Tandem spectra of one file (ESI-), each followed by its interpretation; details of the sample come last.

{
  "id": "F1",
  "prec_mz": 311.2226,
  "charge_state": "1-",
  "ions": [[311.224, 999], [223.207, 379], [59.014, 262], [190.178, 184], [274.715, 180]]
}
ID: Ion formula C18H31O4-; adduct and structure open. May be an in-source fragment. Estimated probability 0.92. Elutes at 6.5 min. Collision energy 30.
Assigned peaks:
  m/z 311.224 C18H31O4- (precursor)
  m/z 223.207 C15H27O- loss of C3H4O3
  m/z 59.014 C2H3O2-

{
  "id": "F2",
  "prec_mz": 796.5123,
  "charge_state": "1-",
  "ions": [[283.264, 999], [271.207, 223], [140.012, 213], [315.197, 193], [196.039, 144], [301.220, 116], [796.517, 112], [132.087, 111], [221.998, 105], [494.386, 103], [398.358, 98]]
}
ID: Ion formula C43H75NO10P-; adduct and structure open. Likely class: Glycerophospholipids. Estimated probability 0.99. Elutes at 7.0 min. Collision energy 30.
Assigned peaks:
  m/z 796.517 C43H75NO10P- (precursor)
  m/z 494.386 C29H52NO5-
  m/z 315.197 C20H27O3-
  m/z 283.264 C18H35O2-
  m/z 271.207 C19H27O-
  m/z 196.039 C5H11NO5P-
  m/z 140.012 C2H7NO4P-

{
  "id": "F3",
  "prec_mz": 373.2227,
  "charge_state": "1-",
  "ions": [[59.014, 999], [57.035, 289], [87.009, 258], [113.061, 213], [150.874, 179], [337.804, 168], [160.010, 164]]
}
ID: Ion formula C19H33O7-; adduct and structure open. Estimated probability 0.96. Elutes at 7.0 min. Collision energy 30.
Assigned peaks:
  m/z 113.061 C6H9O2-
  m/z 87.009 C3H3O3-
  m/z 59.014 C2H3O2-
  m/z 57.035 C3H5O-

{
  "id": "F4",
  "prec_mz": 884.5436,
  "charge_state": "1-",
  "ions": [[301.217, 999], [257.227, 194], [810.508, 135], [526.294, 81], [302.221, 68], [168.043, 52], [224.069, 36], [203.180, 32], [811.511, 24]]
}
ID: [M+CH3COO]- of PC 20:5_20:5, C48H76NO8P (rule-based lipid annotation). Elutes at 6.6 min. Collision energy 30.
Assigned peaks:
  m/z 810.508 C47H73NO8P- loss of C3H6O2
  m/z 526.294 C27H45NO7P-
  m/z 301.217 C20H29O2-
  m/z 257.227 C19H29-
  m/z 168.043 C4H11NO4P-

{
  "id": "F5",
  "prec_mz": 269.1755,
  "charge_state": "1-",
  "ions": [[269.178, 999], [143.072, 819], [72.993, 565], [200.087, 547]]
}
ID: Ion formula C15H25O4-; adduct and structure open. Estimated probability 0.92. Elutes at 6.5 min. Collision energy 30.
Assigned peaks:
  m/z 269.178 C15H25O4- (precursor)
  m/z 143.072 C7H11O3-
  m/z 72.993 C2HO3-

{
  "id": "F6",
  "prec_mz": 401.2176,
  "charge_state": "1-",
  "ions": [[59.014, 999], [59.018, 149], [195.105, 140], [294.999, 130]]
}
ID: Ion formula C20H33O8-; adduct and structure open. Estimated probability 0.99. Elutes at 7.0 min. Collision energy 30.
Assigned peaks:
  m/z 59.014 C2H3O2-

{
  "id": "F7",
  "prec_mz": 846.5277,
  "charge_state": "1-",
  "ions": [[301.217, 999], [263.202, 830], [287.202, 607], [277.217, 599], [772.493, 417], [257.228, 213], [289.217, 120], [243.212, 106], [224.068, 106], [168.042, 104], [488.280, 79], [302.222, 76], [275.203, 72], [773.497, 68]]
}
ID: phosphatidylcholine; PC 37:8; C45H74NO8P; [M+CH3COO]-. Elutes at 6.4 min. Collision energy 30.
Assigned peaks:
  m/z 772.493 C44H71NO8P- loss of C3H6O2
  m/z 301.217 C20H29O2-
  m/z 289.217 C19H29O2-
  m/z 287.202 C19H27O2-
  m/z 277.217 C18H29O2-
  m/z 263.202 C17H27O2-
  m/z 257.228 C19H29-
  m/z 243.212 C18H27-
  m/z 224.068 C11H12O5-•
  m/z 168.042 C8H8O4-•

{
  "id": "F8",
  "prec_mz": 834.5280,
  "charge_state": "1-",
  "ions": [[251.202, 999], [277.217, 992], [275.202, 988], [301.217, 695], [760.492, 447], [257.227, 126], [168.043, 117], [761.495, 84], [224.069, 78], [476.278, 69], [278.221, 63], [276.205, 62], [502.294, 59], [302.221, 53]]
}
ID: PC 36:7, C44H74NO8P, [M+CH3COO]-; phosphatidylcholine by its class-specific fragments. Elutes at 6.4 min. Collision energy 30.
Assigned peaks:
  m/z 760.492 C43H71NO8P- loss of C3H6O2
  m/z 502.294 C25H45NO7P-
  m/z 476.278 C23H43NO7P-
  m/z 301.217 C20H29O2-
  m/z 277.217 C18H29O2-
  m/z 275.202 C18H27O2-
  m/z 257.227 C19H29-
  m/z 251.202 C16H27O2-
  m/z 224.069 C7H15NO5P-
  m/z 168.043 C4H11NO4P-

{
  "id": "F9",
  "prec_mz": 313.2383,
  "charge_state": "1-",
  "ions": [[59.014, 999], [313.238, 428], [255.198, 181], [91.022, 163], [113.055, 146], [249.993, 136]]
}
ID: Ion formula C18H33O4-; adduct and structure open. Estimated probability 0.96. Elutes at 6.3 min. Collision energy 30.
Assigned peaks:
  m/z 313.238 C18H33O4- (precursor)
  m/z 59.014 C2H3O2-

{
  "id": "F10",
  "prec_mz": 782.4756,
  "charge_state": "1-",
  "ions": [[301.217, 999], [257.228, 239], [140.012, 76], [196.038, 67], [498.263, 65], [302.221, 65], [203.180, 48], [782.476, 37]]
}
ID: Level 3: PE 20:5_20:5 | C45H70NO8P | [M-H]-. Elutes at 7.0 min. Collision energy 30.
Assigned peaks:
  m/z 782.476 C45H69NO8P- (precursor)
  m/z 498.263 C25H41NO7P-
  m/z 301.217 C20H29O2-
  m/z 257.228 C19H29-
  m/z 203.180 C15H23-
  m/z 196.038 C5H11NO5P-
  m/z 140.012 C2H7NO4P-

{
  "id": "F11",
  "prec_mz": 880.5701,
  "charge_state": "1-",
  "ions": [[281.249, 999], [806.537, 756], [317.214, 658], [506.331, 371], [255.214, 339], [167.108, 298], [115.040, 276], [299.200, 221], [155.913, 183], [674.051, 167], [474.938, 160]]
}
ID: Ion C48H83NO11P-, likely [M+CH3COO]- of C46H80NO9P; structure open. Likely class: Glycerophospholipids. Estimated probability 0.99. Elutes at 6.8 min. Collision energy 30.
Assigned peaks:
  m/z 317.214 C23H27N-•
  m/z 299.200 C13H32O5P-
  m/z 281.249 C18H33O2-
  m/z 167.108 C10H15O2-
  m/z 115.040 C5H7O3-

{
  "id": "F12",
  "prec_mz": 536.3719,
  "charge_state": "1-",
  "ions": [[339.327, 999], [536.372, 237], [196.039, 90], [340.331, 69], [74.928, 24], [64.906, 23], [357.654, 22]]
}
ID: Lipid: LPE 22:0 (C27H56NO7P, [M-H]-). Branching and the place of the chain on the backbone are not determined. Elutes at 6.5 min. Collision energy 30.
Assigned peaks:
  m/z 536.372 C27H55NO7P- (precursor)
  m/z 339.327 C22H43O2-

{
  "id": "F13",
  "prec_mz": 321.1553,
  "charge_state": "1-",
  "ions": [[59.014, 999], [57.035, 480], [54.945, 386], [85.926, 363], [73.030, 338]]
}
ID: Ion formula C14H25O8-; adduct and structure open. Estimated probability 0.97. Elutes at 6.9 min. Collision energy 30.
Assigned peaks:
  m/z 73.030 C3H5O2-
  m/z 59.014 C2H3O2-
  m/z 57.035 C3H5O-

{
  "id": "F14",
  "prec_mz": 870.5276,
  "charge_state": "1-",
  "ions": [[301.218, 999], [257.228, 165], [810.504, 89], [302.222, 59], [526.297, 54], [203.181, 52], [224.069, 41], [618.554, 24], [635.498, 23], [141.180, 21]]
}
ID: Lipid: PC 20:5_20:5 (C48H76NO8P, [M+HCOO]-). Double-bond positions are not determined. Elutes at 6.6 min. Collision energy 30.
Assigned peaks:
  m/z 301.218 C20H29O2-
  m/z 257.228 C19H29-
  m/z 224.069 C7H15NO5P-
  m/z 203.181 C15H23-

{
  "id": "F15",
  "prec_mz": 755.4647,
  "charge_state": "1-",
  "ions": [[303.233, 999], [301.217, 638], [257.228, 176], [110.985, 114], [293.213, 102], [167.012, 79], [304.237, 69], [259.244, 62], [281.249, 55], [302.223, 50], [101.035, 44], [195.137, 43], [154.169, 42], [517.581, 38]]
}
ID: Ion C44H68O8P-, likely [M-H]- of C44H69O8P; structure open. Likely class: Glycerophospholipids. Estimated probability 0.99. Elutes at 6.9 min. Collision energy 30.
Assigned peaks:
  m/z 303.233 C20H31O2-
  m/z 301.217 C20H29O2-
  m/z 293.213 C18H29O3-
  m/z 281.249 C18H33O2-
  m/z 259.244 C19H31-
  m/z 257.228 C19H29-
  m/z 167.012 C4H8O5P-
  m/z 110.985 CH4O4P-
Structure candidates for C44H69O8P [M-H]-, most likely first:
  CCC=CCC=CCC=CCC=CCC=CCCCC(=O)OC(COC(=O)CCCC=CCC=CCC=CCC=CCCCCC)COP(=O)(O)OC (in silico) 0.15
  none of these 0.85

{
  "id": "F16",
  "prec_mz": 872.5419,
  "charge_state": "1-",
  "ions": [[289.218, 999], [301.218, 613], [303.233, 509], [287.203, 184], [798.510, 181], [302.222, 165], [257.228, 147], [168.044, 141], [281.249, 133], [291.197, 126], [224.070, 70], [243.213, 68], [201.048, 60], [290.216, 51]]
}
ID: phosphatidylcholine; PC 19:4_20:5; C47H76NO8P; [M+CH3COO]-. Double-bond positions are not determined. Elutes at 6.5 min. Collision energy 30.
Assigned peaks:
  m/z 798.510 C46H73NO8P- loss of C3H6O2
  m/z 303.233 C20H31O2-
  m/z 301.218 C20H29O2-
  m/z 291.197 C18H27O3-
  m/z 289.218 C19H29O2-
  m/z 281.249 C18H33O2-
  m/z 257.228 C19H29-
  m/z 168.044 C4H11NO4P-

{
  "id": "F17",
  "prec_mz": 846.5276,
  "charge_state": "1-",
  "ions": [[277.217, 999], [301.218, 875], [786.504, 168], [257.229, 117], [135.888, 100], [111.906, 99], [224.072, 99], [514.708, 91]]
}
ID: Level 3: PC 18:3_20:5 | C46H76NO8P | [M+HCOO]-. Double-bond positions are not determined. Elutes at 7.0 min. Collision energy 30.
Assigned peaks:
  m/z 301.218 C20H29O2-
  m/z 277.217 C18H29O2-
  m/z 224.072 C14H10NO2-

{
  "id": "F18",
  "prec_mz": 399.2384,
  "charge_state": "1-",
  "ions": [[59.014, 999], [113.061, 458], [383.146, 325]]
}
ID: Ion formula C21H35O7-; adduct and structure open. Estimated probability 0.96. Elutes at 6.7 min. Collision energy 30.
Assigned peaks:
  m/z 113.061 C6H9O2-
  m/z 59.014 C2H3O2-

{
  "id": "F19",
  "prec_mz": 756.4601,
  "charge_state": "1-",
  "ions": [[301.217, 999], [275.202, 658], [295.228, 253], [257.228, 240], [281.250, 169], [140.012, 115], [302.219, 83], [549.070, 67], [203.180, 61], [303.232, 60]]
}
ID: phosphatidylethanolamine; PE 18:4_20:5; C43H68NO8P; [M-H]-. Double-bond positions are not determined. Elutes at 6.4 min. Collision energy 30.
Assigned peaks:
  m/z 303.232 C20H31O2-
  m/z 301.217 C20H29O2-
  m/z 295.228 C18H31O3-
  m/z 275.202 C18H27O2-
  m/z 257.228 C19H29-
  m/z 203.180 C15H23-
  m/z 140.012 C2H7NO4P-

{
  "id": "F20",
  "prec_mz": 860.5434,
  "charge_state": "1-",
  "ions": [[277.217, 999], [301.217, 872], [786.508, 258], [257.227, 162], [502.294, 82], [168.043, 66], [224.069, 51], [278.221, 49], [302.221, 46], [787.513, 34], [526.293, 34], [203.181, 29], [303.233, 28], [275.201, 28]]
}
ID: Fragments are those of a phosphatidylcholine. Mass fits PC 18:3_20:5, C46H76NO8P, as [M+CH3COO]-. Elutes at 7.0 min. Collision energy 30.
Assigned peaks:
  m/z 786.508 C45H73NO8P- loss of C3H6O2
  m/z 502.294 C25H45NO7P-
  m/z 301.217 C20H29O2-
  m/z 277.217 C18H29O2-
  m/z 257.227 C19H29-
  m/z 224.069 C7H15NO5P-
  m/z 168.043 C4H11NO4P-

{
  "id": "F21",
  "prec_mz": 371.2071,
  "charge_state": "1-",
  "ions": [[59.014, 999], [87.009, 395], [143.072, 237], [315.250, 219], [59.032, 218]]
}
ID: Ion formula C19H31O7-; adduct and structure open. Estimated probability 0.99. Elutes at 6.7 min. Collision energy 30.
Assigned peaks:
  m/z 143.072 C7H11O3-
  m/z 87.009 C3H3O3-
  m/z 59.014 C2H3O2-

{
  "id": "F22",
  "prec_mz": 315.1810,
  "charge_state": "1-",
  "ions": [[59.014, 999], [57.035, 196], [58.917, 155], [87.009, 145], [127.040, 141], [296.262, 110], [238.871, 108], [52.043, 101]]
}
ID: Ion formula C16H27O6-; adduct and structure open. Estimated probability 0.99. Elutes at 6.8 min. Collision energy 30.
Assigned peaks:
  m/z 127.040 C6H7O3-
  m/z 87.009 C3H3O3-
  m/z 59.014 C2H3O2-
  m/z 57.035 C3H5O-

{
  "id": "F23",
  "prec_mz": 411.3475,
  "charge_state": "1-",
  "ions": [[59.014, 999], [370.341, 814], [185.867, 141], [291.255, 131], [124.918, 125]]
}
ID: Ion formula C25H47O4-; adduct and structure open. Estimated probability 0.94. Elutes at 6.4 min. Collision energy 30.
Assigned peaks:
  m/z 291.255 C16H35O4-
  m/z 59.014 C2H3O2-

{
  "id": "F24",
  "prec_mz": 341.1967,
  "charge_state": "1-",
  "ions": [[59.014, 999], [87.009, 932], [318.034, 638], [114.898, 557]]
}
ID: Ion formula C18H29O6-; adduct and structure open. Estimated probability 0.94. Elutes at 6.4 min. Collision energy 30.
Assigned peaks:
  m/z 87.009 C3H3O3-
  m/z 59.014 C2H3O2-

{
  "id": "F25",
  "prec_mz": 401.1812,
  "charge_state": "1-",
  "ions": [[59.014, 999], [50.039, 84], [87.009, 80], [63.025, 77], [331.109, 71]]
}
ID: Ion formula C19H29O9-; adduct and structure open. Estimated probability 0.93. Elutes at 6.4 min. Collision energy 30.
Assigned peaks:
  m/z 87.009 C3H3O3-
  m/z 63.025 C5H3-
  m/z 59.014 C2H3O2-

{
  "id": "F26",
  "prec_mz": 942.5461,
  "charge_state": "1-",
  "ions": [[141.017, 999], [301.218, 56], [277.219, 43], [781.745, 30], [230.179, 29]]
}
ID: Not annotated. Elutes at 7.0 min. Collision energy 30.

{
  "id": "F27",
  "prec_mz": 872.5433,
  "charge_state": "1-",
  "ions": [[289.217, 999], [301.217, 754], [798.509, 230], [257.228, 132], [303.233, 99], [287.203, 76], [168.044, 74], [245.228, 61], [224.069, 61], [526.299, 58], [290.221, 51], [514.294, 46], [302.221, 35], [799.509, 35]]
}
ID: PC 19:4_20:5, C47H76NO8P, [M+CH3COO]-; phosphatidylcholine by its class-specific fragments. Double-bond positions are not determined. Elutes at 6.8 min. Collision energy 30.
Assigned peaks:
  m/z 798.509 C46H73NO8P- loss of C3H6O2
  m/z 514.294 C26H45NO7P-
  m/z 303.233 C20H31O2-
  m/z 301.217 C20H29O2-
  m/z 289.217 C19H29O2-
  m/z 257.228 C19H29-
  m/z 245.228 C18H29-
  m/z 224.069 C7H15NO5P-
  m/z 168.044 C4H11NO4P-

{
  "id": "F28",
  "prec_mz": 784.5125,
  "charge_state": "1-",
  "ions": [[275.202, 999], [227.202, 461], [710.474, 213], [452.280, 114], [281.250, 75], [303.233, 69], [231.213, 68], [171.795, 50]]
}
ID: phosphatidylcholine; PC 14:0_18:4; C40H72NO8P; [M+CH3COO]-. Double-bond positions are not determined. Elutes at 6.8 min. Collision energy 30.
Assigned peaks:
  m/z 303.233 C20H31O2-
  m/z 275.202 C18H27O2-
  m/z 231.213 C17H27-
  m/z 227.202 C14H27O2-

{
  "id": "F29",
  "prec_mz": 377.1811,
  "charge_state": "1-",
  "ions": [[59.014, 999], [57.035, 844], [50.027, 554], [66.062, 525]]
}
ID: Ion formula C17H29O9-; adduct and structure open. Estimated probability 0.94. Elutes at 6.9 min. Collision energy 30.
Assigned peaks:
  m/z 59.014 C2H3O2-
  m/z 57.035 C3H5O-

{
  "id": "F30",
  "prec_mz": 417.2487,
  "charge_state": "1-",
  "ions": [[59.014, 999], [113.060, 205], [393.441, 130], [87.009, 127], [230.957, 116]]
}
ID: Ion formula C21H37O8-; adduct and structure open. Estimated probability 0.95. Elutes at 6.5 min. Collision energy 30.
Assigned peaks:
  m/z 113.060 C6H9O2-
  m/z 87.009 C3H3O3-
  m/z 59.014 C2H3O2-

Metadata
Organism: Caenorhabditis elegans
Mass spectrometer: Thermo Orbitrap ID-X Tribrid
Preparation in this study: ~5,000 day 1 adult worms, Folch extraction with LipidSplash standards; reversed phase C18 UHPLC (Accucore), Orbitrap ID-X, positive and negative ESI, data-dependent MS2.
Time: day 1 adult
Method: negative mode lipidomics, C18
Medium: NGM plates with OP50, 51 mM NaCl
Genotype: wild type
Material: whole worms (day 1 adults)
Dataset: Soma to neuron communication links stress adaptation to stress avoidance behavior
